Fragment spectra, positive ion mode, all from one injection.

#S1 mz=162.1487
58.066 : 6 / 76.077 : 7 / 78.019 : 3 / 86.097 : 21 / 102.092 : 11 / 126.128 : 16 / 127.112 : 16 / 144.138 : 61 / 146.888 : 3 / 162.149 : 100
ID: The ion is C8H20NO2+. RT = 20.8 min.
Peak assignments: 162.149 = C8H20NO2+ precursor | 144.138 = C8H18NO+ loss of H2O | 127.112 = C8H15O+ loss of H2O + NH3 | 126.128 = C8H16N+ loss of 2 H2O | 102.092 = C5H12NO+ loss of C3H8O | 86.097 = C5H12N+ loss of C3H8O2 | 76.077 = C3H10NO+ loss of C5H10O | 58.066 = C3H8N+

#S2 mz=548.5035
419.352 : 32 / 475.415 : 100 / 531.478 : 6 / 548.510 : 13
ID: The ion is C35H66NO3+. Likely class: Fatty Acyls. RT = 20.7 min.
Peak assignments: 548.510 = C35H66NO3+ precursor | 531.478 = C35H63O3+ loss of NH3 | 475.415 = C31H55O3+ loss of C4H11N | 419.352 = C27H47O3+

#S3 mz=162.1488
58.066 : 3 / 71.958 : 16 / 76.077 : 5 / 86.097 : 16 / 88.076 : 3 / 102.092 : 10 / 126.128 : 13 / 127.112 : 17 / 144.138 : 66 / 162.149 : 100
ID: The ion is C8H20NO2+. RT = 20.9 min.
Peak assignments: 162.149 = C8H20NO2+ precursor | 144.138 = C8H18NO+ loss of H2O | 127.112 = C8H15O+ loss of H2O + NH3 | 126.128 = C8H16N+ loss of 2 H2O | 102.092 = C5H12NO+ loss of C3H8O | 88.076 = C4H10NO+ loss of C4H10O | 86.097 = C5H12N+ loss of C3H8O2 | 76.077 = C3H10NO+ loss of C5H10O | 58.066 = C3H8N+

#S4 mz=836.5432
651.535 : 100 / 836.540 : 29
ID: PS 40:6, C46H78NO10P, [M+H]+; phosphatidylserine by its class-specific fragments. Only the total of carbons and double bonds is known. RT = 20.8 min

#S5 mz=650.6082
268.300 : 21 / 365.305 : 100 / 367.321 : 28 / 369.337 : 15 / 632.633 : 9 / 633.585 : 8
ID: The ion is C41H80NO4+. RT = 21.0 min.
Peak assignments: 633.585 = C41H77O4+ loss of NH3 | 369.337 = C23H45O3+ | 367.321 = C23H43O3+ | 365.305 = C23H41O3+ | 268.300 = C18H38N+

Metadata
Species: Mus musculus
MS platform: Q Exactive
Preparation in this study: Mouse whole brain chloroform lipid extract diluted 3x; reverse phase LC, Q Exactive, positive electrospray, MS/MS with inclusion list at several collision energies.
Extract: chloroform lipid extract, 3x diluted
Genotype: wild type
Material: whole brain
Data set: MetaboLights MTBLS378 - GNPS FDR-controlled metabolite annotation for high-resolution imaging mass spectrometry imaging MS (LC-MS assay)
